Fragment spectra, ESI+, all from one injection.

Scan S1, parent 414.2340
strong (>30%): 85.0285 [C4H5O2+] 145.0495 [C6H9O4+] 97.0285 [C5H5O2+] 127.0388 [C6H7O3+] 115.0390 [C5H7O3+] 133.0495 [C5H9O4+]
medium (5-30%): 163.0600 [C6H11O5+] 109.0285 [C6H5O2+] 259.0806 241.0702
Call: Ion C17H36NO10+, likely [M+NH4]+ of C17H32O10; structure open. Estimated probability 1.00. RT 146 s.
Ranked candidates for C17H32O10 [M+NH4]+: hexyl 6-O-pentopyranosylhexopyranoside, CCCCCCOC1OC(COC2OCC(O)C(O)C2O)C(O)C(O)C1O (0.42); 1-Hexanol arabinosylglucoside, CCCCCCOC1OC(COC2OC(CO)C(O)C2O)C(O)C(O)C1O (0.09); none of these (0.49)

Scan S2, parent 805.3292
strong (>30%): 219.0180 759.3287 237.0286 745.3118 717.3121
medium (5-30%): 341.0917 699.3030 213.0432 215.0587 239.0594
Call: Not annotated. RT 222 s.

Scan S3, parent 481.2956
strong (>30%): 481.2950 [C30H41O5+ (precursor)] 95.0492 [C6H7O+] 123.0805 [C8H11O+]
medium (5-30%): 189.1272 [C13H17O+] 147.1170 [C11H15+] 463.2844 [C30H39O4+ (H2O lost)] 139.0755 [C8H11O2+] 97.0649 [C6H9O+] 171.1169 [C13H15+] 159.1170 [C12H15+]
Call: The ion is C30H41O5+. Possibly formed in the source. Estimated probability 1.00. RT 192 s.

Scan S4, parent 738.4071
strong (>30%): 481.2946 [C30H41O5+] 95.0491 [C6H7O+] 463.2840
medium (5-30%): 97.0647 [C6H9O+] 161.0960 [C11H13O+] 189.1272 [C13H17O+] 111.0803 [C7H11O+] 499.3049 147.1167 [C11H15+] 175.1116 [C12H15O+]
Call: Cucurbitacin B 2-O-beta-D-glucoside, C38H56O13, [M+NH4]+, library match (level 2). SMILES CC(=O)OC(C)(C)C=CC(=O)C(C)(O)C1C(O)CC2(C)C3CC=C4C(CC(OC5OC(CO)C(O)C(O)C5O)C(=O)C4(C)C)C3(C)C(=O)CC12C A positional isomer or stereoisomer could give the same spectrum. RT 221 s.

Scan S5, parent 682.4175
strong (>30%): 385.2376 [C24H33O4+] 325.2165 [C22H29O2+] 367.2270 [C24H31O3+] 343.2267 [C22H31O3+] 189.1274 [C13H17O+] 83.0856 [C6H11+] 109.1012 [C8H13+] 467.3145 307.2060 [C22H27O+]
medium (5-30%): 147.1169 [C11H15+]
Call: Ion C36H60NO11+, likely [M+NH4]+ of C36H56O11; structure open. Class: Steroids and steroid derivatives. Estimated probability 0.99. RT 201 s.

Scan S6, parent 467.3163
strong (>30%): 109.1012 [C8H13+] 151.1120 [C10H15O+] 467.3150 [C30H43O4+ (precursor)]
medium (5-30%): 147.1168 [C11H15+] 123.1166 [C9H15+] 81.0701 [C6H9+] 159.1167 [C12H15+] 449.3053 [C30H41O3+ (H2O lost)] 189.1271 [C13H17O+] 107.0856 [C8H11+]
Call: The ion is C30H43O4+. Estimated probability 0.97. RT 194 s.

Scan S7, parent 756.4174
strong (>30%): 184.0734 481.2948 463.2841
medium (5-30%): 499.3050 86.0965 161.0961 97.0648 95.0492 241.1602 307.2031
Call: Unknown. RT 206 s.

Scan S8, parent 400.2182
strong (>30%): 85.0285 [C4H5O2+] 145.0496 [C6H9O4+] 97.0286 [C5H5O2+]
medium (5-30%): 121.0286 [C7H5O2+] 127.0387 [C6H7O3+] 133.0494 [C5H9O4+] 103.0389 [C4H7O3+] 115.0392 [C5H7O3+] 121.0494 [C4H9O4+] 163.0595 [C6H11O5+]
Call: Ion C16H34NO10+, likely [M+NH4]+ of C16H30O10; structure open. Estimated probability 0.96. RT 115 s.
Ranked candidates for C16H30O10 [M+NH4]+: CC(C)CCOC1OC(COC2OCC(O)C(O)C2O)C(O)C(O)C1O (0.13); CCCCCOC1OC(COC2OCC(O)C(O)C2O)C(O)C(O)C1O (in silico) (0.07); none of these (0.80)

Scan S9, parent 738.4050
strong (>30%): 481.2942 [C30H41O5+] 463.2826 95.0491 [C6H7O+] 161.0965 [C11H13O+] 111.0805 [C7H11O+]
medium (5-30%): 499.3019 97.0648 [C6H9O+] 189.1272 [C13H17O+] 445.2725 147.1170 [C11H15+]
Call: The ion is C38H60NO13+. Estimated probability 1.00. RT 206 s.

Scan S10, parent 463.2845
strong (>30%): 161.0962 [C11H13O+] 463.2844 [C30H39O4+ (precursor)] 231.1016 [C14H15O3+] 159.1169 [C12H15+] 95.0491 [C6H7O+] 133.1012 [C10H13+] 105.0699 [C8H9+]
medium (5-30%): 171.1170 [C13H15+] 119.0856 [C9H11+] 189.1274 [C13H17O+]
Call: The ion is C30H39O4+. Estimated probability 0.90. RT 221 s.

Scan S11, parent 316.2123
strong (>30%): 102.0913 [C5H12NO+] 316.2117 [C16H30NO5+ (precursor)]
medium (5-30%): 123.1168 [C9H15+] 81.0700 [C6H9+]
weak (<5%): 84.0808 [C5H10N+] 115.0388 [C5H7O3+] 128.1069 184.1699
Call: Ion C16H30NO5+, likely [M+H]+ of C16H29NO5; structure open. Estimated probability 0.91. RT 109 s.
Ranked candidates for C16H29NO5 [M+H]+: COC(=O)CCC(=O)OCCN1C(C)(C)CC(O)CC1(C)C (0.11); CC1(C)CC(OC(=O)CCCC(=O)O)CC(C)(C)N1CCO (in silico) (0.03); COC(=O)CCC(=O)OC1CC(C)(C)N(CCO)C(C)(C)C1 (in silico) (0.03); none of these (0.83)

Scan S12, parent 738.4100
strong (>30%): 481.2947 [C30H41O5+] 463.2844
medium (5-30%): 499.3059 95.0491 [C6H7O+] 161.0960 [C11H13O+] 97.0646 [C6H9O+] 111.0804 [C7H11O+] 189.1269 [C13H17O+] 159.1171 [C12H15+] 421.2722 [C28H37O3+]
Call: Tentative: Cucurbitacin B 2-O-beta-D-glucoside (C38H56O13, [M+NH4]+), CC(=O)OC(C)(C)C=CC(=O)C(C)(O)C1C(O)CC2(C)C3CC=C4C(CC(OC5OC(CO)C(O)C(O)C5O)C(=O)C4(C)C)C3(C)C(=O)CC12C, or a close isomer. RT 216 s.

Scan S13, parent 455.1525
strong (>30%): 137.0597 [C8H9O2+] 159.0418 [C8H8NaO2+] 157.0473 [C5H10NaO4+] 455.1518 [C19H28NaO11+ (precursor)]
medium (5-30%): 319.0999 [C11H20NaO9+] 185.0419 [C6H10NaO5+] 339.1049 [C14H20NaO8+]
weak (<5%): 203.0524
Call: Ion C19H28NaO11+, likely [M+Na]+ of C19H28O11; structure open. Estimated probability 0.99. RT 107 s.

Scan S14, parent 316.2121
strong (>30%): 102.0913 [C5H12NO+] 316.2118 [C16H30NO5+ (precursor)]
medium (5-30%): 123.1167 [C9H15+]
weak (<5%): 84.0808 [C5H10N+] 81.0700 [C6H9+] 115.0391
Call: Ion C16H30NO5+, likely [M+H]+ of C16H29NO5; structure open. Estimated probability 0.91. RT 104 s.
Ranked candidates for C16H29NO5 [M+H]+: COC(=O)CCC(=O)OCCN1C(C)(C)CC(O)CC1(C)C (0.11); CC1(C)CC(OC(=O)CCCC(=O)O)CC(C)(C)N1CCO (in silico) (0.03); COC(=O)CCC(=O)OC1CC(C)(C)N(CCO)C(C)(C)C1 (in silico) (0.03); none of these (0.83)

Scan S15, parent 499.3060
strong (>30%): 95.0492 [C6H7O+] 97.0649 [C6H9O+] 161.0962 [C11H13O+] 111.0804 [C7H11O+] 481.2953 [C30H41O5+ (H2O lost)] 189.1275 [C13H17O+] 175.1118 [C12H15O+] 147.1168 [C11H15+] 145.1013 [C11H13+] 105.0699 [C8H9+]
Call: The ion is C30H43O6+. Class: Steroids and steroid derivatives. Estimated probability 1.00. RT 207 s.

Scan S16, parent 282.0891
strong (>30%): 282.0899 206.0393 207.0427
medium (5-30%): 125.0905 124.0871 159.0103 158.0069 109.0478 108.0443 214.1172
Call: No annotation. RT 121 s.

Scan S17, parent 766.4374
strong (>30%): 481.2948 [C30H41O5+] 463.2855 499.3046 [C30H43O6+]
medium (5-30%): 766.4368 [C40H64NO13+ (precursor)] 189.1277 [C13H17O+] 95.0492 [C6H7O+] 111.0804 [C7H11O+] 241.1587 [C17H21O+] 123.0804 [C8H11O+] 145.1013 [C11H13+]
Call: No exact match. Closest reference: Cucurbitacin B 2-O-beta-D-glucoside, CC(=O)OC(C)(C)C=CC(=O)C(C)(O)C1C(O)CC2(C)C3CC=C4C(CC(OC5OC(CO)C(O)C(O)C5O)C(=O)C4(C)C)C3(C)C(=O)CC12C ([M+NH4]+ 738.4059), shifted by +28.0313 (+C2H4). Formula C40H60O13, [M+NH4]+. The formula is firmer than the structure. RT 221 s.

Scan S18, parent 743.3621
strong (>30%): 683.3405 [C36H52NaO11+ (C2H4O2 lost)] 743.3625 [C38H56NaO13+ (precursor)]
medium (5-30%): 351.1413 [C16H24NaO7+]
weak (<5%): 568.4258 583.1031
Call: Ion C38H56NaO13+, likely [M+Na]+ of C38H56O13; structure open. Class: Steroids and steroid derivatives. Estimated probability 0.98. RT 210 s.
Ranked candidates for C38H56O13 [M+Na]+: Cucurbitacin B 2-O-beta-D-glucoside, CC(=O)OC(C)(C)C=CC(=O)C(C)(O)C1C(O)CC2(C)C3CC=C4C(CC(OC5OC(CO)C(O)C(O)C5O)C(=O)C4(C)C)C3(C)C(=O)CC12C (0.21); CC(=O)OC(C)(C)C=CC(=O)C(C)(O)C1C(OC2OC(CO)C(O)C(O)C2O)CC2(C)C3CC=C4C(CC(O)C(=O)C4(C)C)C3(C)C(=O)CC12C (0.04); CC(=O)OC(C)(C)C=CC(=O)C(C)(O)C1C(O)CC2(C)C3CC=C4C(CC5OC6OC(CO)C(O)C(O)C6OC5(O)C4(C)C)C3(C)C(=O)CC12C (0.03); none of these (0.72)

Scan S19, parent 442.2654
strong (>30%): 85.0285 [C4H5O2+] 145.0494 [C6H9O4+] 97.0284 [C5H5O2+] 127.0391 [C6H7O3+] 115.0392 [C5H7O3+] 133.0496 [C5H9O4+]
medium (5-30%): 163.0600 [C6H11O5+] 109.0286 [C6H5O2+] 259.0804
weak (<5%): 81.0337 [C5H5O+]
Call: CCCCCCCCOC1OC(COC2OCC(O)C(O)C2O)C(O)C(O)C1O or a close isomer (C19H36O10, [M+NH4]+). Estimated probability 0.95. RT 187 s.
Ranked candidates for C19H36O10 [M+NH4]+: CCCCCCCCOC1OC(COC2OCC(O)C(O)C2O)C(O)C(O)C1O (0.14); none of these (0.86)

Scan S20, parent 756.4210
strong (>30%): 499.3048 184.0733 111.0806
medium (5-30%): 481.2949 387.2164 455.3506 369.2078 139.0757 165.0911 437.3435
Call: No confident match or formula. RT 192 s.

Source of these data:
Sample origin: Cucumis melo
MS platform: Q Exactive
Sample metadata: material: root, end section; time: 5 days; treatment: Bacillus velezensis FZB42
Study: bacterized roots
Accession: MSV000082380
